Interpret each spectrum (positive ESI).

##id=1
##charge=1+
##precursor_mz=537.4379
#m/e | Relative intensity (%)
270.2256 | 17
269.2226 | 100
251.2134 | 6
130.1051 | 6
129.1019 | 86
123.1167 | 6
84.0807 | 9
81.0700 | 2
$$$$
The ion is C30H57N4O4+. RT = 210 s.
Annotated peaks: m/z 84.0807 C5H10N+ | m/z 123.1167 C9H15+ | m/z 129.1019 C6H13N2O+ | m/z 251.2134 C15H27N2O+ | m/z 269.2226 C15H29N2O2+

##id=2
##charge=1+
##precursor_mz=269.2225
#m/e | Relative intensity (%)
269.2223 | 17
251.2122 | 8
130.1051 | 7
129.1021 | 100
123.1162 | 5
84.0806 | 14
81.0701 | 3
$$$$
The ion is C15H29N2O2+. RT = 211 s.
Annotated peaks: m/z 84.0806 C5H10N+ | m/z 123.1162 C9H15+ | m/z 129.1021 C6H13N2O+ | m/z 251.2122 C15H27N2O+ loss of H2O | m/z 269.2223 C15H29N2O2+ (precursor)

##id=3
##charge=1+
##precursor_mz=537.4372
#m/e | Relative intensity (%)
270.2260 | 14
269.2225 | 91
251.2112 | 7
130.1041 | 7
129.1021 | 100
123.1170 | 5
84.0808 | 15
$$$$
The ion is C30H57N4O4+. RT = 212 s.
Annotated peaks: m/z 84.0808 C5H10N+ | m/z 123.1170 C9H15+ | m/z 129.1021 C6H13N2O+ | m/z 251.2112 C15H27N2O+ | m/z 269.2225 C15H29N2O2+

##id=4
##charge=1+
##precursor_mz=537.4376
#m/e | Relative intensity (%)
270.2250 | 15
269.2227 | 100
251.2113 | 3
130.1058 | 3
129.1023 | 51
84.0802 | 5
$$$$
The ion is C30H57N4O4+. RT = 213 s.
Annotated peaks: m/z 84.0802 C5H10N+ | m/z 129.1023 C6H13N2O+ | m/z 269.2227 C15H29N2O2+

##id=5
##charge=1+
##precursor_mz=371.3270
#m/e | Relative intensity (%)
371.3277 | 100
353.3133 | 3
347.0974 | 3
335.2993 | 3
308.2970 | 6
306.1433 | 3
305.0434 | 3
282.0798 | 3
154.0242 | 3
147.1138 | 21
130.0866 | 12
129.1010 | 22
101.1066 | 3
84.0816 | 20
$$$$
The ion is C21H43N2O3+. RT = 232 s.
Annotated peaks: m/z 84.0816 C5H10N+ | m/z 101.1066 C5H13N2+ | m/z 129.1010 C6H13N2O+ | m/z 130.0866 C6H12NO2+ | m/z 147.1138 C6H15N2O2+ | m/z 353.3133 C21H41N2O2+ loss of H2O | m/z 371.3277 C21H43N2O3+ (precursor)

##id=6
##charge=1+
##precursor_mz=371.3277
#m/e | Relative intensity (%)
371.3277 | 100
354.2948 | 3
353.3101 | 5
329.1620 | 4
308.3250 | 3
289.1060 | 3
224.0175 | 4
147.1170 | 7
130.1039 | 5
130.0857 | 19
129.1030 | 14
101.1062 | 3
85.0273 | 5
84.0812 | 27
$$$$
The ion is C21H43N2O3+. RT = 233 s.
Annotated peaks: m/z 84.0812 C5H10N+ | m/z 85.0273 C4H5O2+ | m/z 101.1062 C5H13N2+ | m/z 129.1030 C6H13N2O+ | m/z 130.0857 C6H12NO2+ | m/z 147.1170 C11H15+ | m/z 371.3277 C21H43N2O3+ (precursor)

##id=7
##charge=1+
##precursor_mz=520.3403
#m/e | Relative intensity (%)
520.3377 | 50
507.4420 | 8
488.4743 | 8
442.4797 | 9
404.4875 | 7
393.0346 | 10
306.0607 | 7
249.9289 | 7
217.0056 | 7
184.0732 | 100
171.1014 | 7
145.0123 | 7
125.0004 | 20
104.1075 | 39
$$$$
lysophosphatidylcholine; LPC 18:2; C26H50NO7P; [M+H]+. RT = 281 s.
Annotated peaks: m/z 104.1075 C5H14NO+ | m/z 125.0004 C2H6O4P+ | m/z 171.1014 C9H15O3+ | m/z 184.0732 C5H15NO4P+ | m/z 520.3377 C26H51NO7P+ (precursor)

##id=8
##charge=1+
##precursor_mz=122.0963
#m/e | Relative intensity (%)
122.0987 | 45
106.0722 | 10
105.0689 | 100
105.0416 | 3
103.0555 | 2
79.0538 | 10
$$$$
The ion is C8H12N+. RT = 281 s.
Annotated peaks: m/z 79.0538 C6H7+ loss of C2H5N | m/z 105.0689 C8H9+ loss of NH3

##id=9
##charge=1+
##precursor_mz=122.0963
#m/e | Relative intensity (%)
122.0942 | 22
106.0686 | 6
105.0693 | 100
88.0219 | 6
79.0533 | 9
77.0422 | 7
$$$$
The ion is C8H12N+. RT = 303 s.
Annotated peaks: m/z 79.0533 C6H7+ loss of C2H5N | m/z 105.0693 C8H9+ loss of NH3

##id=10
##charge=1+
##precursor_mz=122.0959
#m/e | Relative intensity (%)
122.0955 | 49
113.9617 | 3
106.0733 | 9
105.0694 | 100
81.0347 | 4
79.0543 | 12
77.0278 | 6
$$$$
The ion is C8H12N+. RT = 313 s.
Annotated peaks: m/z 79.0543 C6H7+ loss of C2H5N | m/z 105.0694 C8H9+ loss of NH3 | m/z 122.0955 C8H12N+ (precursor)

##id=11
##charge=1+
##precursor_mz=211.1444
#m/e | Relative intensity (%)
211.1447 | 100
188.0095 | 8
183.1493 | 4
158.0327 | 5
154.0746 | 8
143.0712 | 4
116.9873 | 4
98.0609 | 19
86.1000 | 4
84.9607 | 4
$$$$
Likely formula C11H18N2O2 ([M+H]+, ion C11H19N2O2+). Likely class: Carboxylic acids and derivatives. RT = 328 s.
Candidates for C11H18N2O2 [M+H]+, with the chance of each: Cyclo(proline-leucine), CC(C)CC1NC(=O)C2CCCN2C1=O: 34% | not listed: 66%
Annotated peaks: m/z 98.0609 C5H8NO+ | m/z 154.0746 C7H10N2O2+• | m/z 183.1493 C10H19N2O+ loss of CO | m/z 211.1447 C11H19N2O2+ (precursor)

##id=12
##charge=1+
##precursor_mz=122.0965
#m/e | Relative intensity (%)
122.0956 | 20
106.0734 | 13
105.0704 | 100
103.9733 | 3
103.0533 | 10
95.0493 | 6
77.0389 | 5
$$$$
The ion is C8H12N+. Likely class: Benzene and substituted derivatives. RT = 342 s.
Annotated peaks: m/z 77.0389 C6H5+ loss of C2H7N | m/z 105.0704 C8H9+ loss of NH3 | m/z 122.0956 C8H12N+ (precursor)

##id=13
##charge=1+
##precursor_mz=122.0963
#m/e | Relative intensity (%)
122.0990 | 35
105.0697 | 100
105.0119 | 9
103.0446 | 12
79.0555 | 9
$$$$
The ion is C8H12N+. RT = 344 s.
Annotated peaks: m/z 105.0697 C8H9+ loss of NH3

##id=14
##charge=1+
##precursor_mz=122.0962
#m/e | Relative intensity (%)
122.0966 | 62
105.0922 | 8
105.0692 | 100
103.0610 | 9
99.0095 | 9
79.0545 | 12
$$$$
The ion is C8H12N+. RT = 348 s.
Annotated peaks: m/z 79.0545 C6H7+ loss of C2H5N | m/z 105.0692 C8H9+ loss of NH3 | m/z 122.0966 C8H12N+ (precursor)

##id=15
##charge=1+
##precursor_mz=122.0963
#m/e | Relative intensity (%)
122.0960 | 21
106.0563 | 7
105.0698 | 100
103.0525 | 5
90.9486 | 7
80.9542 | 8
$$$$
The ion is C8H12N+. RT = 352 s.
Annotated peaks: m/z 105.0698 C8H9+ loss of NH3 | m/z 122.0960 C8H12N+ (precursor)

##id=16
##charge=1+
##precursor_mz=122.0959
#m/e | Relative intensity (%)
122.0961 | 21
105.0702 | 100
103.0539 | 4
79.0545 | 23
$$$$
The ion is C8H12N+. Likely class: Benzene and substituted derivatives. RT = 353 s.
Annotated peaks: m/z 79.0545 C6H7+ loss of C2H5N | m/z 105.0702 C8H9+ loss of NH3 | m/z 122.0961 C8H12N+ (precursor)

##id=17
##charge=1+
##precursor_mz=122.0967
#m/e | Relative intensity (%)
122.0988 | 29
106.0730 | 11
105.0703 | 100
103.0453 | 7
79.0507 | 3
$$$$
The ion is C8H12N+. RT = 356 s.
Annotated peaks: m/z 105.0703 C8H9+ loss of NH3

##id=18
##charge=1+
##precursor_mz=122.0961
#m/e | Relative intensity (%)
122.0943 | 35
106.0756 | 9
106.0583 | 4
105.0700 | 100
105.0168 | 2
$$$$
The ion is C8H12N+. RT = 373 s.
Annotated peaks: m/z 105.0700 C8H9+ loss of NH3

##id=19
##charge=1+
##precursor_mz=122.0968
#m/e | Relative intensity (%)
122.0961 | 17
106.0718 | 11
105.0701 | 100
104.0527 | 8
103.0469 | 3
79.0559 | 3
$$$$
The ion is C8H12N+. RT = 419 s.
Annotated peaks: m/z 105.0701 C8H9+ loss of NH3 | m/z 122.0961 C8H12N+ (precursor)

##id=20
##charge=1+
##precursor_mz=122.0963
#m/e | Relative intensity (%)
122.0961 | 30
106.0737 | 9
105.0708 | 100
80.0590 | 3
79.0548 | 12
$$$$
The ion is C8H12N+. RT = 421 s.
Annotated peaks: m/z 79.0548 C6H7+ loss of C2H5N | m/z 105.0708 C8H9+ loss of NH3 | m/z 122.0961 C8H12N+ (precursor)

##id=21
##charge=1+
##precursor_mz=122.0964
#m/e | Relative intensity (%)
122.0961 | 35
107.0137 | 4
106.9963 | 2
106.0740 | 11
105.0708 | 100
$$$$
The ion is C8H12N+. RT = 423 s.
Annotated peaks: m/z 105.0708 C8H9+ loss of NH3 | m/z 122.0961 C8H12N+ (precursor)

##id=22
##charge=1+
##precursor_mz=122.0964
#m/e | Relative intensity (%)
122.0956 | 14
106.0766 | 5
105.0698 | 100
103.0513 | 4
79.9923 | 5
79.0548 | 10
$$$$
The ion is C8H12N+. RT = 428 s.
Annotated peaks: m/z 79.0548 C6H7+ loss of C2H5N | m/z 105.0698 C8H9+ loss of NH3 | m/z 122.0956 C8H12N+ (precursor)

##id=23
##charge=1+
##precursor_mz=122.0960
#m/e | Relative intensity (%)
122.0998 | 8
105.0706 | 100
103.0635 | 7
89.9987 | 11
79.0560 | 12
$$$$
The ion is C8H12N+. RT = 440 s.
Annotated peaks: m/z 105.0706 C8H9+ loss of NH3

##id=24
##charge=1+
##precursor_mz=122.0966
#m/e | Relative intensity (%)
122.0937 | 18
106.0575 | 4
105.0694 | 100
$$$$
The ion is C8H12N+. RT = 445 s.
Annotated peaks: m/z 105.0694 C8H9+ loss of NH3

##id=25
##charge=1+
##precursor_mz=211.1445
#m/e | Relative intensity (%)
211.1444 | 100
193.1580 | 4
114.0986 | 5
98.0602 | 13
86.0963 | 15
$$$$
Likely formula C11H18N2O2 ([M+H]+, ion C11H19N2O2+). RT = 445 s.
Annotated peaks: m/z 86.0963 C5H12N+ | m/z 98.0602 C5H8NO+ | m/z 211.1444 C11H19N2O2+ (precursor)

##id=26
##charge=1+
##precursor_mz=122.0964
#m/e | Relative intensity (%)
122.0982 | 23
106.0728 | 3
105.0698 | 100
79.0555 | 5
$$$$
The ion is C8H12N+. RT = 448 s.
Annotated peaks: m/z 105.0698 C8H9+ loss of NH3

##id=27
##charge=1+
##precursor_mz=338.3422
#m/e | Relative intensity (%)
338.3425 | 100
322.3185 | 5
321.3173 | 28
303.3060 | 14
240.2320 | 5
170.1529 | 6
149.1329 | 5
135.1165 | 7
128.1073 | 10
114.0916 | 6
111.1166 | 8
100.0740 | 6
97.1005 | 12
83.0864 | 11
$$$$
C22H43NO, seen as [M+H]+: FA 22:1 amide. RT = 465 s.
Annotated peaks: m/z 83.0864 C6H11+ | m/z 97.1005 C7H13+ | m/z 111.1166 C8H15+ | m/z 114.0916 C6H12NO+ | m/z 128.1073 C7H14NO+ | m/z 135.1165 C10H15+ | m/z 149.1329 C11H17+ | m/z 170.1529 C10H20NO+ | m/z 240.2320 C15H30NO+ loss of C7H14 | m/z 303.3060 C22H39+ loss of H2O + NH3 | m/z 321.3173 C22H41O+ loss of NH3 | m/z 338.3425 C22H44NO+ (precursor)

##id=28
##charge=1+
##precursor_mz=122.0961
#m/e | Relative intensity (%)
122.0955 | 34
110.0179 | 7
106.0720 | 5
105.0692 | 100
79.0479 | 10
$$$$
The ion is C8H12N+. RT = 469 s.
Annotated peaks: m/z 105.0692 C8H9+ loss of NH3 | m/z 122.0955 C8H12N+ (precursor)

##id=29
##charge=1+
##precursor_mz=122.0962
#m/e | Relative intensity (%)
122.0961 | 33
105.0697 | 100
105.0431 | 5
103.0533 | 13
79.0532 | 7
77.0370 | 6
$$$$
The ion is C8H12N+. RT = 470 s.
Annotated peaks: m/z 79.0532 C6H7+ loss of C2H5N | m/z 105.0697 C8H9+ loss of NH3 | m/z 122.0961 C8H12N+ (precursor)

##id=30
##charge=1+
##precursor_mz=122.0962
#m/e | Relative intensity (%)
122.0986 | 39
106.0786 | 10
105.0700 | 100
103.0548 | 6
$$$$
The ion is C8H12N+. RT = 470 s.
Annotated peaks: m/z 105.0700 C8H9+ loss of NH3

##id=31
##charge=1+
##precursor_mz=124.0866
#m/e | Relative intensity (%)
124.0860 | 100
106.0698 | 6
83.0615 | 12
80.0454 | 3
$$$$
The ion is C6H10N3+. RT = 543 s.
Annotated peaks: m/z 83.0615 C4H7N2+ loss of C2H3N | m/z 124.0860 C6H10N3+ (precursor)

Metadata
Organism listed for the study: Homo sapiens
Acquired on: maXis
Extract: SPE, 100% methanol elution
Setting: anaerobic
Material: culture supernatant
Strain: Prevotella amnii CRIS 21A-A
Medium: reinforced clostridial medium
Method: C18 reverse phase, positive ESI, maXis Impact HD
Project: HMP cultures full set
